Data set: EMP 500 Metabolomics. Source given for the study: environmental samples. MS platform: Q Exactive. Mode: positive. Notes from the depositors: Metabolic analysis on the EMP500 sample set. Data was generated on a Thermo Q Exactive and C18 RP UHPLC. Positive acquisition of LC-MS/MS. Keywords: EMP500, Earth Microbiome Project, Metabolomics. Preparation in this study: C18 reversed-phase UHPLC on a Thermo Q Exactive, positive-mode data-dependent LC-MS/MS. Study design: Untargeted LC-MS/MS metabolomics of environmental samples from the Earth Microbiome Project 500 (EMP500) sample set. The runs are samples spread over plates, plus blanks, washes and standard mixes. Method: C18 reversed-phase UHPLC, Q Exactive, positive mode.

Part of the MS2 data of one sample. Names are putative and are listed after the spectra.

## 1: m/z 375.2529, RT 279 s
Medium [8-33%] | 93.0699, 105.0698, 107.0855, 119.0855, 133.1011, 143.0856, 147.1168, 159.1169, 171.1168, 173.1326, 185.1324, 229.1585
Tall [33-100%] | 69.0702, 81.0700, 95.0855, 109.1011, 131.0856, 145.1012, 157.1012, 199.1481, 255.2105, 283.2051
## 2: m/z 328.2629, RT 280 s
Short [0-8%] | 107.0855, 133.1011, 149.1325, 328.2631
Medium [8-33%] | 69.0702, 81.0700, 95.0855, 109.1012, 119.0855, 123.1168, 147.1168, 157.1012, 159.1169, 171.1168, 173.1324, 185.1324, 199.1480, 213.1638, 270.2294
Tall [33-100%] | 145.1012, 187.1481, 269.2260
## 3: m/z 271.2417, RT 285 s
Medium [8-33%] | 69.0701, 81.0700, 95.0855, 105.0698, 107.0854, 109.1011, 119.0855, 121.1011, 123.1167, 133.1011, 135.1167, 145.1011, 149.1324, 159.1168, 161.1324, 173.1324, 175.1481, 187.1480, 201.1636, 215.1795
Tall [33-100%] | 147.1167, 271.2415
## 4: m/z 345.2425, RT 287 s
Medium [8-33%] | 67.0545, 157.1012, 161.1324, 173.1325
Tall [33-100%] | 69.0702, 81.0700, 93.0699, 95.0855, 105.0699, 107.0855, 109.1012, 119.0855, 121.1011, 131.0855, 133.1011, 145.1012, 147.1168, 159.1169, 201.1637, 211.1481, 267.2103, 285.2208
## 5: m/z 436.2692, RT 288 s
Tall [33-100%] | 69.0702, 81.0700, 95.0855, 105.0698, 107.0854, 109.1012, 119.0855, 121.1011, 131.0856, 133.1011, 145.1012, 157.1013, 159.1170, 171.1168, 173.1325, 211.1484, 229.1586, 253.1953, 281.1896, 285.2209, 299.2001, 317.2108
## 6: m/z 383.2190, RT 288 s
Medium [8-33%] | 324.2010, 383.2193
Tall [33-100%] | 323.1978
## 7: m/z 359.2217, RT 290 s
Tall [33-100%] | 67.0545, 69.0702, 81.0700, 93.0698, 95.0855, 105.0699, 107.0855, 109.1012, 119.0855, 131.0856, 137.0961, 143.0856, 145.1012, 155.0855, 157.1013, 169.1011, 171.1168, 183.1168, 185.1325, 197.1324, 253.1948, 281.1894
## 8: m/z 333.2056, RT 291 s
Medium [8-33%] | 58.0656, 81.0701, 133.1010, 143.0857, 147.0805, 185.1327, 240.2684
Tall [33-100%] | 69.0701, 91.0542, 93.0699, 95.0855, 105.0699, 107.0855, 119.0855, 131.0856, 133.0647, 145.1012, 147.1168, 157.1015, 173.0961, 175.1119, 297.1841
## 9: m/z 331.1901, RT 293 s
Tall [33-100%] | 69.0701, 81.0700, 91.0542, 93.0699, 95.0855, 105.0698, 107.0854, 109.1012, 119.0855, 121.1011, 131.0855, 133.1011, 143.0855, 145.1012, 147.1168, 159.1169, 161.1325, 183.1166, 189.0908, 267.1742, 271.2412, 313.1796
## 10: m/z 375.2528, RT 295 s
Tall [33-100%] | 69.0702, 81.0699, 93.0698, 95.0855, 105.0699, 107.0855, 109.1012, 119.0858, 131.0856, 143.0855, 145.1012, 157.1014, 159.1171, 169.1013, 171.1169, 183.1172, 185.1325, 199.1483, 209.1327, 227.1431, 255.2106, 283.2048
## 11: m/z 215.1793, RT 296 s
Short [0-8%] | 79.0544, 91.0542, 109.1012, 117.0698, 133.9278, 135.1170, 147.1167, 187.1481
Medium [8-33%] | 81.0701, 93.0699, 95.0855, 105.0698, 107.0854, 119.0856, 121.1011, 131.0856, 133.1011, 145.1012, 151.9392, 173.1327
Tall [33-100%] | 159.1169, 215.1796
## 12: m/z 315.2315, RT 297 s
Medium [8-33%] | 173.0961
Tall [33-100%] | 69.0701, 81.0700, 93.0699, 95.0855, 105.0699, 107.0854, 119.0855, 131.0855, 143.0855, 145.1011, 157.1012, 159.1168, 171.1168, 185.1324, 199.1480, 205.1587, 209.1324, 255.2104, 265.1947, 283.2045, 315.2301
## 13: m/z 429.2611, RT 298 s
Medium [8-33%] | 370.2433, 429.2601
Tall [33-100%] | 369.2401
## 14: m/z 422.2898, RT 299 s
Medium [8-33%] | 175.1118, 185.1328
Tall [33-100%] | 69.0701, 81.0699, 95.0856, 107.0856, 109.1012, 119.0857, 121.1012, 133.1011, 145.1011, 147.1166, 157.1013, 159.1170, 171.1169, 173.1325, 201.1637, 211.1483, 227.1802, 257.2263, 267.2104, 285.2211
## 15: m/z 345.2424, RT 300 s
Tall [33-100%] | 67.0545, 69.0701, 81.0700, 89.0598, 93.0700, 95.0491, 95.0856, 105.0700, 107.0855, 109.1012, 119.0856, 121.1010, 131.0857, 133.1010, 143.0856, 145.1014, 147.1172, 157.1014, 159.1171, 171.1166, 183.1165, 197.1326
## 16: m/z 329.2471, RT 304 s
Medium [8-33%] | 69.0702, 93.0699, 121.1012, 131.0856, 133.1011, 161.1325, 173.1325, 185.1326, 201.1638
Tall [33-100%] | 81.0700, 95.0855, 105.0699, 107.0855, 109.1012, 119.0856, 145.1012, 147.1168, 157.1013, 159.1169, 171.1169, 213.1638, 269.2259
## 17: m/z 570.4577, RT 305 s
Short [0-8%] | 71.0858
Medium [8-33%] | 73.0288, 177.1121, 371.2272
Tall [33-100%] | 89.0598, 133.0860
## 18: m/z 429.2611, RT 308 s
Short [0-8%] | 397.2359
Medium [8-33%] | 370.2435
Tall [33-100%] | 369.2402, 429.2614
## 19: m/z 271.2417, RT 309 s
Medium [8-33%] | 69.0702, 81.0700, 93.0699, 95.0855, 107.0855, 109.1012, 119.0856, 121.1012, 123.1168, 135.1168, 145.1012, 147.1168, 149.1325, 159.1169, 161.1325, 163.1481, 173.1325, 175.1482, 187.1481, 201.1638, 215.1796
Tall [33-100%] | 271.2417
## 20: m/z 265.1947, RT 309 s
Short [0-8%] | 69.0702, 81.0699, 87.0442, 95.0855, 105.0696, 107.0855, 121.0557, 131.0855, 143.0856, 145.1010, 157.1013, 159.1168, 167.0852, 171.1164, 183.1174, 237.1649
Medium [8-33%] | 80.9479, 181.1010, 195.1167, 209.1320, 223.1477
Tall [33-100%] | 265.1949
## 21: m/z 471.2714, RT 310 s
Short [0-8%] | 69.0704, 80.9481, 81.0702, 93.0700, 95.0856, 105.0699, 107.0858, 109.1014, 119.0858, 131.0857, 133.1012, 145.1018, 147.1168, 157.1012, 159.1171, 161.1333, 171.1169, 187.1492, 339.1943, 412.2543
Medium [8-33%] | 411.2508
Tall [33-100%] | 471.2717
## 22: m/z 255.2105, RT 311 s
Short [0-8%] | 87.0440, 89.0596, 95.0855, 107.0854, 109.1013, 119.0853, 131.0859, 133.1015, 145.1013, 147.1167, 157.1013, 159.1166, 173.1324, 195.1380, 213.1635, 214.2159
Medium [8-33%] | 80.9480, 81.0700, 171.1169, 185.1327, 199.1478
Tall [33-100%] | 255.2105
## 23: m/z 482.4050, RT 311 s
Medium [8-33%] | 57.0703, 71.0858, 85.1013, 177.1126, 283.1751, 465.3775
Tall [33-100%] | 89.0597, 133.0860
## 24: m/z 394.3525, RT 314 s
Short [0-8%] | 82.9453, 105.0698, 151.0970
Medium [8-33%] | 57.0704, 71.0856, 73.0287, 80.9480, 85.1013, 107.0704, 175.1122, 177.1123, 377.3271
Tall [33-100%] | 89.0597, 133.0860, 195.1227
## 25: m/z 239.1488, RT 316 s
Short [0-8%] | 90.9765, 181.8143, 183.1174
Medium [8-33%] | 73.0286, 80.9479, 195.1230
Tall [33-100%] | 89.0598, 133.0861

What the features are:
1 (375.2529): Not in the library, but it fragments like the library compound (CC1=CC(=O)C(=O)C(C)CC(CO)C(C)CC2C=C(C)C2CC1) offset by +56.0262 = +C3H4O. Formula C23H34O4, [M+H]+. The formula is firmer than the structure.
Peak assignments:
- m/z 69.0702 C5H9+
- m/z 81.0700 C6H9+
- m/z 93.0699 C7H9+
- m/z 95.0855 C7H11+
- m/z 105.0698 C8H9+
- m/z 107.0855 C8H11+
- m/z 109.1011 C8H13+
- m/z 119.0855 C9H11+
- m/z 131.0856 C10H11+
- m/z 133.1011 C10H13+
- m/z 143.0856 C11H11+
- m/z 145.1012 C11H13+
- m/z 147.1168 C11H15+
- m/z 157.1012 C12H13+
- m/z 159.1169 C12H15+
- m/z 171.1168 C13H15+
- m/z 173.1326 C13H17+
- m/z 185.1324 C14H17+
- m/z 199.1481 C15H19+
- m/z 229.1585 C16H21O+
- m/z 283.2051 C20H27O+ loss of C3H8O3
2 (328.2629): The ion is C22H34NO+. Another ion of the same compound would help confirm this.
Peak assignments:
- m/z 69.0702 C5H9+
- m/z 81.0700 C6H9+
- m/z 95.0855 C7H11+
- m/z 107.0855 C8H11+
- m/z 109.1012 C8H13+
- m/z 119.0855 C9H11+
- m/z 123.1168 C9H15+
- m/z 133.1011 C10H13+
- m/z 145.1012 C11H13+
- m/z 147.1168 C11H15+
- m/z 149.1325 C11H17+
- m/z 157.1012 C12H13+
- m/z 159.1169 C12H15+
- m/z 171.1168 C13H15+
- m/z 173.1324 C13H17+
- m/z 185.1324 C14H17+
- m/z 187.1481 C14H19+
- m/z 199.1480 C15H19+
- m/z 213.1638 C16H21+
- m/z 269.2260 C20H29+ loss of C2H5NO
- m/z 328.2631 C22H34NO+ (precursor)
3 (271.2417): The ion is C20H31+. Confidence 1.00.
Peak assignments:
- m/z 69.0701 C5H9+
- m/z 81.0700 C6H9+
- m/z 95.0855 C7H11+
- m/z 105.0698 C8H9+
- m/z 107.0854 C8H11+
- m/z 109.1011 C8H13+
- m/z 119.0855 C9H11+
- m/z 121.1011 C9H13+
- m/z 123.1167 C9H15+
- m/z 133.1011 C10H13+
- m/z 135.1167 C10H15+
- m/z 145.1011 C11H13+
- m/z 147.1167 C11H15+
- m/z 149.1324 C11H17+
- m/z 159.1168 C12H15+
- m/z 161.1324 C12H17+
- m/z 173.1324 C13H17+ loss of C7H14
- m/z 175.1481 C13H19+ loss of C7H12
- m/z 187.1480 C14H19+ loss of C6H12
- m/z 201.1636 C15H21+ loss of C5H10
- m/z 215.1795 C16H23+ loss of C4H8
- m/z 271.2415 C20H31+ (precursor)
4 (345.2425): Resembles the [M+H]+ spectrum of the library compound (CC1=CC(=O)C(=O)C(C)CC(CO)C(C)CC2C=C(C)C2CC1, m/z 319.2268); the precursor differs by +C2H2. Ion C22H33O3+, neutral C22H32O3. Most simply C2H2 more (two carbons and a double bond), position undetermined. Treat the relationship as a lead only.
Peak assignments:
- m/z 67.0545 C5H7+
- m/z 69.0702 C5H9+
- m/z 81.0700 C6H9+
- m/z 93.0699 C7H9+
- m/z 95.0855 C7H11+
- m/z 105.0699 C8H9+
- m/z 107.0855 C8H11+
- m/z 109.1012 C8H13+
- m/z 119.0855 C9H11+
- m/z 121.1011 C9H13+
- m/z 131.0855 C10H11+
- m/z 133.1011 C10H13+
- m/z 145.1012 C11H13+
- m/z 147.1168 C11H15+
- m/z 157.1012 C12H13+
- m/z 159.1169 C12H15+
- m/z 161.1324 C12H17+
- m/z 173.1325 C13H17+
- m/z 201.1637 C15H21+
- m/z 211.1481 C16H19+
5 (436.2692): Likely formula C24H34O6 ([M+NH4]+, ion C24H38NO6+). Confidence 0.97.
Peak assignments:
- m/z 69.0702 C5H9+
- m/z 81.0700 C6H9+
- m/z 95.0855 C7H11+
- m/z 105.0698 C8H9+
- m/z 107.0854 C8H11+
- m/z 109.1012 C8H13+
- m/z 119.0855 C9H11+
- m/z 121.1011 C9H13+
- m/z 131.0856 C10H11+
- m/z 133.1011 C10H13+
- m/z 145.1012 C11H13+
- m/z 157.1013 C12H13+
- m/z 159.1170 C12H15+
- m/z 171.1168 C13H15+
- m/z 173.1325 C13H17+
- m/z 211.1484 C16H19+
- m/z 229.1586 C16H21O+
- m/z 253.1953 C19H25+
- m/z 285.2209 C20H29O+
- m/z 299.2001 C20H27O2+
- m/z 317.2108 C20H29O3+
6 (383.2190): Likely formula C22H32O4 ([M+Na]+, ion C22H32NaO4+). Likely class: Prenol lipids. Confidence 0.98.
Peak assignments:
- m/z 323.1978 C20H28NaO2+ loss of C2H4O2
- m/z 383.2193 C22H32NaO4+ (precursor)
Possible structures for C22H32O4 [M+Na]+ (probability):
- C=CC1(C)CC2=CCC3C(C)(C(=O)O)CCCC3(C)C2CC1OC(C)=O (19%)
- something else (81%)
7 (359.2217): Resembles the [M+H-H2O]+ spectrum of Iloprost (CC#CCC(C)C(O)C=CC1C(O)CC2CC(=CCCCC(=O)O)CC21, m/z 343.2268); the precursor differs by +O. That gives C22H31O4+. The scaffold is a hypothesis.
Peak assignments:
- m/z 67.0545 C5H7+
- m/z 81.0700 C6H9+
- m/z 93.0698 C7H9+
- m/z 95.0855 C7H11+
- m/z 105.0699 C8H9+
- m/z 107.0855 C8H11+
- m/z 109.1012 C8H13+
- m/z 119.0855 C9H11+
- m/z 131.0856 C10H11+
- m/z 137.0961 C9H13O+
- m/z 143.0856 C11H11+
- m/z 145.1012 C11H13+
- m/z 155.0855 C12H11+
- m/z 157.1013 C12H13+
- m/z 169.1011 C13H13+
- m/z 171.1168 C13H15+
- m/z 183.1168 C14H15+
- m/z 185.1325 C14H17+
- m/z 197.1324 C15H17+
8 (333.2056): The ion is C20H29O4+.
Peak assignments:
- m/z 69.0701 C5H9+
- m/z 81.0701 C6H9+
- m/z 91.0542 C7H7+
- m/z 93.0699 C7H9+
- m/z 95.0855 C7H11+
- m/z 105.0699 C8H9+
- m/z 107.0855 C8H11+
- m/z 119.0855 C9H11+
- m/z 131.0856 C10H11+
- m/z 133.0647 C9H9O+
- m/z 133.1010 C10H13+
- m/z 143.0857 C11H11+
- m/z 145.1012 C11H13+
- m/z 147.0805 C10H11O+
- m/z 147.1168 C11H15+
- m/z 157.1015 C12H13+
- m/z 173.0961 C12H13O+
- m/z 175.1119 C12H15O+
- m/z 185.1327 C14H17+
- m/z 297.1841 C20H25O2+ loss of 2 H2O
9 (331.1901): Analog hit: Bufalin | CC12CCC(O)CC1CCC1C2CCC2(C)C(c3ccc(=O)oc3)CCC12O | [M+H]+ | delta -56.0626 | -C4H8. So [M+H]+ of C20H26O4. Treat the relationship as a lead only.
Peak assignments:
- m/z 81.0700 C6H9+
- m/z 91.0542 C7H7+
- m/z 93.0699 C7H9+
- m/z 95.0855 C7H11+
- m/z 105.0698 C8H9+
- m/z 107.0854 C8H11+
- m/z 109.1012 C8H13+
- m/z 119.0855 C9H11+
- m/z 121.1011 C9H13+
- m/z 131.0855 C10H11+
- m/z 133.1011 C10H13+
- m/z 143.0855 C11H11+
- m/z 145.1012 C11H13+
- m/z 147.1168 C11H15+
- m/z 159.1169 C12H15+
- m/z 161.1325 C12H17+
- m/z 183.1166 C14H15+
- m/z 189.0908 C12H13O2+
- m/z 313.1796 C20H25O3+ loss of H2O
10 (375.2528): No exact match. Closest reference: cholic acid, CC(CCC(=O)O)C1CCC2C3C(O)CC4CC(O)CCC4(C)C3CC(O)C12C ([M+H-2H2O]+ 373.2737), shifted by +1.9793 (+O -CH2). Ion formula C23H35O4+. The formula is firmer than the structure.
Peak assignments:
- m/z 69.0702 C5H9+
- m/z 81.0699 C6H9+
- m/z 93.0698 C7H9+
- m/z 95.0855 C7H11+
- m/z 105.0699 C8H9+
- m/z 107.0855 C8H11+
- m/z 109.1012 C8H13+
- m/z 119.0858 C9H11+
- m/z 131.0856 C10H11+
- m/z 143.0855 C11H11+
- m/z 145.1012 C11H13+
- m/z 157.1014 C12H13+
- m/z 159.1171 C12H15+
- m/z 169.1013 C13H13+
- m/z 171.1169 C13H15+
- m/z 183.1172 C14H15+
- m/z 185.1325 C14H17+
- m/z 199.1483 C15H19+
- m/z 227.1431 C16H19O+
11 (215.1793): The ion is C16H23+. Confidence 1.00.
Peak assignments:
- m/z 79.0544 C6H7+
- m/z 81.0701 C6H9+
- m/z 91.0542 C7H7+
- m/z 93.0699 C7H9+
- m/z 95.0855 C7H11+
- m/z 105.0698 C8H9+
- m/z 107.0854 C8H11+
- m/z 109.1012 C8H13+
- m/z 117.0698 C9H9+ loss of C7H14
- m/z 119.0856 C9H11+ loss of C7H12
- m/z 121.1011 C9H13+ loss of C7H10
- m/z 131.0856 C10H11+ loss of C6H12
- m/z 133.1011 C10H13+ loss of C6H10
- m/z 135.1170 C10H15+ loss of C6H8
- m/z 145.1012 C11H13+ loss of C5H10
- m/z 147.1167 C11H15+ loss of C5H8
- m/z 159.1169 C12H15+ loss of C4H8
- m/z 173.1327 C13H17+ loss of C3H6
- m/z 187.1481 C14H19+ loss of C2H4
- m/z 215.1796 C16H23+ (precursor)
12 (315.2315): The ion is C21H31O2+.
Peak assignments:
- m/z 69.0701 C5H9+
- m/z 81.0700 C6H9+
- m/z 93.0699 C7H9+
- m/z 95.0855 C7H11+
- m/z 105.0699 C8H9+
- m/z 107.0854 C8H11+
- m/z 119.0855 C9H11+
- m/z 131.0855 C10H11+
- m/z 143.0855 C11H11+
- m/z 145.1011 C11H13+
- m/z 157.1012 C12H13+
- m/z 159.1168 C12H15+
- m/z 171.1168 C13H15+
- m/z 173.0961 C12H13O+
- m/z 185.1324 C14H17+
- m/z 199.1480 C15H19+
- m/z 205.1587 C14H21O+
- m/z 255.2104 C19H27+ loss of C2H4O2
- m/z 265.1947 C20H25+ loss of CH6O2
- m/z 283.2045 C20H27O+ loss of CH4O
- m/z 315.2301 C21H31O2+ (precursor)
13 (429.2611): Likely formula C24H38O5 ([M+Na]+, ion C24H38NaO5+).
Peak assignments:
- m/z 369.2401 C22H34NaO3+ loss of C2H4O2
- m/z 429.2601 C24H38NaO5+ (precursor)
14 (422.2898): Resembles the [M+NH4]+ spectrum of 12-Ketolithocholic acid (CC(CCC(=O)O)C1CCC2C3CCC4CC(O)CCC4(C)C3CC(=O)C12C, m/z 408.3108); the precursor differs by +O -H2. Ion C24H40NO5+, neutral C24H36O5. The scaffold is a hypothesis.
Peak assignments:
- m/z 69.0701 C5H9+
- m/z 81.0699 C6H9+
- m/z 95.0856 C7H11+
- m/z 107.0856 C8H11+
- m/z 109.1012 C8H13+
- m/z 119.0857 C9H11+
- m/z 121.1012 C9H13+
- m/z 133.1011 C10H13+
- m/z 145.1011 C11H13+
- m/z 147.1166 C11H15+
- m/z 157.1013 C12H13+
- m/z 159.1170 C12H15+
- m/z 171.1169 C13H15+
- m/z 173.1325 C13H17+
- m/z 175.1118 C12H15O+
- m/z 185.1328 C14H17+
- m/z 201.1637 C15H21+
- m/z 211.1483 C16H19+
- m/z 227.1802 C17H23+
15 (345.2424): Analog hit: FA 20:5;O | [M+H-H2O]+ | delta +44.0262 | +C2H4O. That gives C22H33O3+. Treat the relationship as a lead only.
Peak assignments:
- m/z 67.0545 C5H7+
- m/z 69.0701 C5H9+
- m/z 81.0700 C6H9+
- m/z 93.0700 C7H9+
- m/z 95.0856 C7H11+
- m/z 105.0700 C8H9+
- m/z 107.0855 C8H11+
- m/z 109.1012 C8H13+
- m/z 119.0856 C9H11+
- m/z 121.1010 C9H13+
- m/z 131.0857 C10H11+
- m/z 133.1010 C10H13+
- m/z 143.0856 C11H11+
- m/z 145.1014 C11H13+
- m/z 147.1172 C11H15+
- m/z 157.1014 C12H13+
- m/z 159.1171 C12H15+
- m/z 171.1166 C13H15+
- m/z 183.1165 C14H15+
- m/z 197.1326 C15H17+
16 (329.2471): The ion is C22H33O2+. Confidence 1.00.
Peak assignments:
- m/z 69.0702 C5H9+
- m/z 81.0700 C6H9+
- m/z 93.0699 C7H9+
- m/z 95.0855 C7H11+
- m/z 105.0699 C8H9+
- m/z 107.0855 C8H11+
- m/z 109.1012 C8H13+
- m/z 119.0856 C9H11+
- m/z 121.1012 C9H13+
- m/z 131.0856 C10H11+
- m/z 133.1011 C10H13+
- m/z 145.1012 C11H13+
- m/z 147.1168 C11H15+
- m/z 157.1013 C12H13+
- m/z 159.1169 C12H15+
- m/z 161.1325 C12H17+
- m/z 171.1169 C13H15+
- m/z 173.1325 C13H17+
- m/z 185.1326 C14H17+
- m/z 201.1638 C15H21+
- m/z 213.1638 C16H21+
- m/z 269.2259 C20H29+ loss of C2H4O2
17 (570.4577): Likely formula C29H60O9 ([M+NH4]+, ion C29H64NO9+). Likely class: Organooxygen compounds. Confidence 0.95.
Peak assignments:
- m/z 71.0858 C5H11+
- m/z 73.0288 C3H5O2+
- m/z 89.0598 C4H9O2+
- m/z 133.0860 C6H13O3+
- m/z 177.1121 C8H17O4+
- m/z 371.2272 C16H35O9+
Possible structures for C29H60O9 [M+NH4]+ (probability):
- CCCCCCCCCCCC(C)OCCOCCOCCOCCOCCOCCOCCOCCO (26%)
- CCCCCCCCCCCCCOCCOCCOCCOCCOCCOCCOCCOCCO (14%)
- CCCCCCCCCCC(CC)OCCOCCOCCOCCOCCOCCOCCOCCO (in silico) (4%)
- CCCCCCC(CCCCCC)OCCOCCOCCOCCOCCOCCOCCOCCO (in silico) (3%)
- something else (53%)
18 (429.2611): Likely formula C24H38O5 ([M+Na]+, ion C24H38NaO5+). Confidence 0.96.
Peak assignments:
- m/z 369.2402 C22H34NaO3+ loss of C2H4O2
- m/z 397.2359 C23H34NaO4+ loss of CH4O
- m/z 429.2614 C24H38NaO5+ (precursor)
19 (271.2417): The ion is C20H31+.
Peak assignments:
- m/z 69.0702 C5H9+
- m/z 81.0700 C6H9+
- m/z 93.0699 C7H9+
- m/z 95.0855 C7H11+
- m/z 107.0855 C8H11+
- m/z 109.1012 C8H13+
- m/z 119.0856 C9H11+
- m/z 121.1012 C9H13+
- m/z 123.1168 C9H15+
- m/z 135.1168 C10H15+
- m/z 145.1012 C11H13+
- m/z 147.1168 C11H15+
- m/z 149.1325 C11H17+
- m/z 159.1169 C12H15+
- m/z 161.1325 C12H17+
- m/z 163.1481 C12H19+
- m/z 173.1325 C13H17+ loss of C7H14
- m/z 175.1482 C13H19+ loss of C7H12
- m/z 187.1481 C14H19+ loss of C6H12
- m/z 201.1638 C15H21+ loss of C5H10
- m/z 215.1796 C16H23+ loss of C4H8
- m/z 271.2417 C20H31+ (precursor)
20 (265.1947): The ion is C20H25+. Confidence 1.00.
Peak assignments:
- m/z 69.0702 C5H9+
- m/z 81.0699 C6H9+
- m/z 95.0855 C7H11+
- m/z 105.0696 C8H9+
- m/z 107.0855 C8H11+
- m/z 131.0855 C10H11+
- m/z 143.0856 C11H11+
- m/z 145.1010 C11H13+
- m/z 157.1013 C12H13+
- m/z 159.1168 C12H15+
- m/z 167.0852 C13H11+ loss of C7H14
- m/z 171.1164 C13H15+ loss of C7H10
- m/z 181.1010 C14H13+ loss of C6H12
- m/z 183.1174 C14H15+ loss of C6H10
- m/z 195.1167 C15H15+ loss of C5H10
- m/z 209.1320 C16H17+ loss of C4H8
- m/z 223.1477 C17H19+ loss of C3H6
- m/z 237.1649 C18H21+ loss of C2H4
- m/z 265.1949 C20H25+ (precursor)
21 (471.2714): Likely formula C26H40O6 ([M+Na]+, ion C26H40NaO6+).
Peak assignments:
- m/z 69.0704 C5H9+
- m/z 81.0702 C6H9+
- m/z 93.0700 C7H9+
- m/z 95.0856 C7H11+
- m/z 105.0699 C8H9+
- m/z 107.0858 C8H11+
- m/z 109.1014 C8H13+
- m/z 119.0858 C9H11+
- m/z 131.0857 C10H11+
- m/z 133.1012 C10H13+
- m/z 145.1018 C11H13+
- m/z 147.1168 C11H15+
- m/z 157.1012 C12H13+
- m/z 159.1171 C12H15+
- m/z 161.1333 C12H17+
- m/z 171.1169 C13H15+
- m/z 187.1492 C14H19+
- m/z 339.1943 C20H28NaO3+
- m/z 411.2508 C24H36NaO4+ loss of C2H4O2
- m/z 471.2717 C26H40NaO6+ (precursor)
22 (255.2105): The ion is C19H27+.
Peak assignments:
- m/z 81.0700 C6H9+
- m/z 95.0855 C7H11+
- m/z 107.0854 C8H11+
- m/z 109.1013 C8H13+
- m/z 119.0853 C9H11+
- m/z 131.0859 C10H11+
- m/z 133.1015 C10H13+
- m/z 145.1013 C11H13+
- m/z 147.1167 C11H15+
- m/z 157.1013 C12H13+ loss of C7H14
- m/z 159.1166 C12H15+ loss of C7H12
- m/z 171.1169 C13H15+ loss of C6H12
- m/z 173.1324 C13H17+ loss of C6H10
- m/z 185.1327 C14H17+ loss of C5H10
- m/z 199.1478 C15H19+ loss of C4H8
- m/z 213.1635 C16H21+ loss of C3H6
- m/z 255.2105 C19H27+ (precursor)
23 (482.4050): Likely formula C25H52O7 ([M+NH4]+, ion C25H56NO7+). Likely class: Organooxygen compounds.
Peak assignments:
- m/z 57.0703 C4H9+
- m/z 71.0858 C5H11+
- m/z 85.1013 C6H13+
- m/z 283.1751 C12H27O7+
- m/z 465.3775 C25H53O7+ loss of NH3
Possible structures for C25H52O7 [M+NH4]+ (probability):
- CCCCCCCCCCCCCOCCOCCOCCOCCOCCOCCO (30%)
- CC(C)CCCCCCCCCCOCCOCCOCCOCCOCCOCCO (11%)
- something else (59%)
24 (394.3525): Likely formula C21H44O5 ([M+NH4]+, ion C21H48NO5+). Likely class: Organooxygen compounds.
Peak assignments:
- m/z 57.0704 C4H9+
- m/z 71.0856 C5H11+
- m/z 73.0287 C3H5O2+
- m/z 85.1013 C6H13+
- m/z 105.0698 C8H9+
- m/z 107.0704 C4H11O3+
- m/z 151.0970 C6H15O4+
- m/z 195.1227 C8H19O5+
- m/z 377.3271 C21H45O5+ loss of NH3
Possible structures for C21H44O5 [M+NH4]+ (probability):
- 2-[2-[2-(2-tridecoxyethoxy)ethoxy]ethoxy]ethanol, CCCCCCCCCCCCCOCCOCCOCCOCCO (30%)
- 2-[2-[2-[2-(11-methyldodecoxy)ethoxy]ethoxy]ethoxy]ethanol, CC(C)CCCCCCCCCCOCCOCCOCCOCCO (5%)
- something else (65%)
25 (239.1488): C10H22O6, seen as [M+H]+; assigned to pentaethylene glycol, OCCOCCOCCOCCOCCO. Likely class: Organooxygen compounds.
Peak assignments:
- m/z 73.0286 C3H5O2+
- m/z 89.0598 C4H9O2+ from *CCOCCO
- m/z 133.0861 C6H13O3+ from *CCOCCOCCO
- m/z 195.1230 C8H19O5+ loss of C2H4O
Possible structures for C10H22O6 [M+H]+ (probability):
- pentaethylene glycol, OCCOCCOCCOCCOCCO (91%)
- something else (9%)
